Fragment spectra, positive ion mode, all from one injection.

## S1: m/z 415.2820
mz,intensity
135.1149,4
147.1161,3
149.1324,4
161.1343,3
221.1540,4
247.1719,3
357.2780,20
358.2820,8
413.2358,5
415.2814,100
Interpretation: Peaks explained: 221.1540 C14H21O2+, 149.1324 C11H17+, 147.1161 C11H15+. Ion formula C24H40NaO4+; adduct and structure open. Retention 5.9 min.

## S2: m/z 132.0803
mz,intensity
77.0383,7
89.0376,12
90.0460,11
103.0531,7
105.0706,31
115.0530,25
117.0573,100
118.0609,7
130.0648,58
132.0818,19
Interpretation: Main product ions: 105.0706 C8H9+, 77.0383 C6H5+. Ion formula C9H10N+; adduct and structure open. Retention 1.9 min.

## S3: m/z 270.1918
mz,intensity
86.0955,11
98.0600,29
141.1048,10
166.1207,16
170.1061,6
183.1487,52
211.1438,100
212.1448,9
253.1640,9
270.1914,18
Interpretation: Assigned ions: 211.1438 C11H19N2O2+, 183.1487 C10H19N2O+, 98.0600 C5H8NO+, 86.0955 C5H12N+. C12H24N5O2+; most likely C12H23N5O2 as [M+H]+. No structure assigned. Retention 1.6 min.
Ranked candidates for C12H23N5O2 [M+H]+: 44% cyclo(L-Leu-Arg), CC(C)CC1NC(=O)C(CCCNC(=N)N)NC1=O | 7% CCC(C)C1NC(=O)C(CCCNC(=N)N)NC1=O (in silico) | 49% other

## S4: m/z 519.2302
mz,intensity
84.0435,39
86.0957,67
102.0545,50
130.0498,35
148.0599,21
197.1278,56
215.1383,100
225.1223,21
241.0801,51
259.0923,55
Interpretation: Main product ions: 259.0923 C10H15N2O6+, 215.1383 C10H19N2O3+, 197.1278 C10H17N2O2+, 102.0545 C4H8NO2+, 86.0957 C5H12N+, 84.0435 C4H6NO+. C21H35N4O11+; most likely C21H34N4O11 as [M+H]+. No structure assigned. Retention 1.7 min.
Ranked candidates for C21H34N4O11 [M+H]+: 15% CC(C)CC(NC(=O)C(N)CCC(=O)O)C(=O)NC(CCC(=O)O)C(=O)NC(CCC(=O)O)C(=O)O (in silico) | 85% other

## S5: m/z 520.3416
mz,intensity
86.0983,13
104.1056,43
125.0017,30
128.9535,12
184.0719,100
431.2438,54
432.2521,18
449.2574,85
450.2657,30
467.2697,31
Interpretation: [M+H]+ of LPC 18:2, C26H50NO7P (rule-based lipid annotation). Retention 6.0 min.

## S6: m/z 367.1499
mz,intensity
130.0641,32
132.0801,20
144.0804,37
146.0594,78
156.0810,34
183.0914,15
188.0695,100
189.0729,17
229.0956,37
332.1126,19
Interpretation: Fragment formulas: 332.1126 C17H18NO6+, 188.0695 C11H10NO2+, 156.0810 C11H10N+, 146.0594 C9H8NO+, 144.0804 C10H10N+, 132.0801 C9H10N+. Level 2: 1-beta-D-Glucopyranosyl-L-tryptophan | C17H22N2O7 | [M+H]+ | NC(Cc1cn(C2OC(CO)C(O)C(O)C2O)c2ccccc12)C(=O)O. Retention 1.9 min.

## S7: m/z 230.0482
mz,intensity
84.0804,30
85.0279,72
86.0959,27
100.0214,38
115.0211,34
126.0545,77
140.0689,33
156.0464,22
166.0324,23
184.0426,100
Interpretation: Ion formula C9H12NO4S+; adduct and structure open. Retention 1.4 min.

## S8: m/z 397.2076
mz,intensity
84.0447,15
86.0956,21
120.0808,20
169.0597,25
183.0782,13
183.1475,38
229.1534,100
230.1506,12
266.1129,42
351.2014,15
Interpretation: Main product ions: 266.1129 C12H16N3O4+, 229.1534 C11H21N2O3+. C18H29N4O6+; most likely C18H28N4O6 as [M+H]+. No structure assigned. Retention 2.5 min.
Ranked candidates for C18H28N4O6 [M+H]+: 12% CCC(C)C(NC(=O)C1CCCN1C(=O)CNC(=O)C1CCC(=O)N1)C(=O)O (in silico) | 6% CC(C)CC(NC(=O)C1CCCN1C(=O)CNC(=O)C1CCC(=O)N1)C(=O)O (in silico) | 82% other

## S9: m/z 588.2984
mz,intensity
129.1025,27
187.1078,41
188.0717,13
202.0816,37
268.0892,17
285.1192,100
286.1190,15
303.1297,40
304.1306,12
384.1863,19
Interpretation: Main product ions: 268.0892 C6H14N5O7+, 202.0816 C7H12N3O4+, 187.1078 C8H15N2O3+, 129.1025 C6H13N2O+. C24H42N7O10+; most likely C24H41N7O10 as [M+H]+. No structure assigned. Class: Carboxylic acids and derivatives. Retention 2.0 min.

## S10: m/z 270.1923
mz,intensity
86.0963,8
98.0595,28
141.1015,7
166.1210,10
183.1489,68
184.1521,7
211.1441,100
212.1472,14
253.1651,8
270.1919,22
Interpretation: C12H24N5O2+; most likely C12H23N5O2 as [M+H]+. No structure assigned. Class: Carboxylic acids and derivatives. Retention 1.7 min.
Ranked candidates for C12H23N5O2 [M+H]+: 44% cyclo(L-Leu-Arg), CC(C)CC1NC(=O)C(CCCNC(=N)N)NC1=O | 7% CCC(C)C1NC(=O)C(CCCNC(=N)N)NC1=O (in silico) | 49% other

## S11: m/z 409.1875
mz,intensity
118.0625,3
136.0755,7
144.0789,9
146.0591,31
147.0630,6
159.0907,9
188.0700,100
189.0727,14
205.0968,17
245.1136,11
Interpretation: Assigned ions: 205.0968 C11H13N2O2+, 188.0700 C11H10NO2+, 159.0907 C10H11N2+, 146.0591 C9H8NO+. Ion formula C22H25N4O4+; adduct and structure open. Retention 2.0 min.

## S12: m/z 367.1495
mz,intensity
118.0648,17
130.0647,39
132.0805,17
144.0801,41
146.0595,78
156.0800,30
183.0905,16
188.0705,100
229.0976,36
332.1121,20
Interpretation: Peaks explained: 188.0705 C11H10NO2+, 146.0595 C9H8NO+, 144.0801 C10H10N+. Tentative: 1-beta-D-Glucopyranosyl-L-tryptophan (C17H22N2O7, [M+H]+), NC(Cc1cn(C2OC(CO)C(O)C(O)C2O)c2ccccc12)C(=O)O, or a close isomer. Retention 1.8 min.

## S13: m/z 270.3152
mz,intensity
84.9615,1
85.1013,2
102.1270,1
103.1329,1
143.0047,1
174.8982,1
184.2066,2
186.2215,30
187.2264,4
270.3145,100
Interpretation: Peaks explained: 186.2215 C12H28N+, 184.2066 C12H26N+, 102.1270 C6H16N+, 85.1013 C6H13+. Ion formula C18H40N+; adduct and structure open. Class: Organonitrogen compounds. Retention 5.4 min.

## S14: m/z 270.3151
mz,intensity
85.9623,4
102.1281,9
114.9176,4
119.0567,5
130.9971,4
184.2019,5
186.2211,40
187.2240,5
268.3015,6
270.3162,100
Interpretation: Assigned ions: 186.2211 C12H28N+, 102.1281 C6H16N+. Ion formula C18H40N+; adduct and structure open. Class: Organonitrogen compounds. Retention 5.2 min.

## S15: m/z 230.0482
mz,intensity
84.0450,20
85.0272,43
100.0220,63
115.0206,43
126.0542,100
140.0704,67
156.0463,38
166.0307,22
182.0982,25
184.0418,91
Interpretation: Fragments: 184.0418 C8H10NO2S+, 140.0704 C7H10NO2+, 126.0542 C6H8NO2+, 115.0206 C5H7OS+, 100.0220 C4H6NS+, 84.0450 C4H6NO+. Ion formula C9H12NO4S+; adduct and structure open. Retention 1.4 min.

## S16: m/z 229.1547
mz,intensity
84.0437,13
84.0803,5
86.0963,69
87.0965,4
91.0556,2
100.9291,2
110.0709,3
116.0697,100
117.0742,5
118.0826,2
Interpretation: Peaks explained: 116.0697 C5H10NO2+, 86.0963 C5H12N+. C11H21N2O3+; most likely C11H20N2O3 as [M+H]+. No structure assigned. Class: Carboxylic acids and derivatives. Retention 2.2 min.
Ranked candidates for C11H20N2O3 [M+H]+: 18% H-Ile-Pro-OH, CCC(C)C(N)C(=O)N1CCCC1C(=O)O | 14% Leucylproline, CC(C)CC(N)C(=O)N1CCCC1C(=O)O | 68% other

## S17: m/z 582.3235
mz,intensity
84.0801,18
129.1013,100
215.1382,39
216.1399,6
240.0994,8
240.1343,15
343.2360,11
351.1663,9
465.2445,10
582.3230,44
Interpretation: Fragment formulas: 215.1382 C10H19N2O3+, 129.1013 C6H13N2O+. C26H44N7O8+; most likely C26H43N7O8 as [M+H]+. No structure assigned. Retention 1.8 min.

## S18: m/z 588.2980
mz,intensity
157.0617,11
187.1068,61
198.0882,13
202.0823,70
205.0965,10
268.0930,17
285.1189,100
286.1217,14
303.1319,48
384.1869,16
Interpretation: Peaks explained: 205.0965 C11H13N2O2+, 202.0823 C7H12N3O4+, 198.0882 C8H12N3O3+, 187.1068 C8H15N2O3+, 157.0617 C6H9N2O3+. C24H42N7O10+; most likely C24H41N7O10 as [M+H]+. No structure assigned. Retention 2.0 min.

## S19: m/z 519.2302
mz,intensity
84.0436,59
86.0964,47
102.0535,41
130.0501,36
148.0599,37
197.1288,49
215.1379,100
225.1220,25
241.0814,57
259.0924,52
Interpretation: Peaks explained: 259.0924 C10H15N2O6+, 241.0814 C10H13N2O5+, 215.1379 C10H19N2O3+, 84.0436 C4H6NO+. C21H35N4O11+; most likely C21H34N4O11 as [M+H]+. No structure assigned. Retention 1.7 min.
Ranked candidates for C21H34N4O11 [M+H]+: 15% CC(C)CC(NC(=O)C(N)CCC(=O)O)C(=O)NC(CCC(=O)O)C(=O)NC(CCC(=O)O)C(=O)O (in silico) | 85% other

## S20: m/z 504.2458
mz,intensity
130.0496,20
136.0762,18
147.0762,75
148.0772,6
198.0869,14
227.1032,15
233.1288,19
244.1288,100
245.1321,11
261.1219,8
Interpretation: Main product ions: 244.1288 C10H18N3O4+, 233.1288 C13H17N2O2+, 227.1032 C10H15N2O4+, 147.0762 C5H11N2O3+, 136.0762 C8H10NO+, 130.0496 C5H8NO3+. Ion formula C24H34N5O7+; adduct and structure open. Retention 1.7 min.

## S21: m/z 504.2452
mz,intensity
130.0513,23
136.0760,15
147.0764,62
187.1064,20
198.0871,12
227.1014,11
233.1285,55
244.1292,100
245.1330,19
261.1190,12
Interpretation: Fragments: 261.1190 C9H17N4O5+, 244.1292 C10H18N3O4+, 233.1285 C13H17N2O2+, 198.0871 C8H12N3O3+, 147.0764 C5H11N2O3+, 136.0760 C8H10NO+. C24H34N5O7+; most likely C24H33N5O7 as [M+H]+. No structure assigned. Retention 1.7 min.
Ranked candidates for C24H33N5O7 [M+H]+: 21% NC(=O)CCC(NC(=O)C1CCCN1C(=O)C(Cc1ccc(O)cc1)NC(=O)C1CCCN1)C(=O)O (in silico) | 79% other

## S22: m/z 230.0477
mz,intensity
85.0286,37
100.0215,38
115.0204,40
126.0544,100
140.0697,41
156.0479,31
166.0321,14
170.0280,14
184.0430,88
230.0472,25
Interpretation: Assigned ions: 184.0430 C8H10NO2S+, 140.0697 C7H10NO2+, 126.0544 C6H8NO2+, 115.0204 C5H7OS+. Ion formula C9H12NO4S+; adduct and structure open. Retention 1.4 min.

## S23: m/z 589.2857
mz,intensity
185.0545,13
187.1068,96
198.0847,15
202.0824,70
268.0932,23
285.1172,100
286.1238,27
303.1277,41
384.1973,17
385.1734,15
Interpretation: Not annotated. Retention 2.2 min.

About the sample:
Species: Gardnerella vaginalis
Mass spectrometer: maXis
This injection: medium: reinforced clostridial medium with bile salts; time: 72 h anaerobic incubation; material: bacterial culture; strain: Gardnerella vaginalis JCP8108; extract: methanol; method: polar C18 reverse phase, positive ESI, maXis Q-ToF
Project: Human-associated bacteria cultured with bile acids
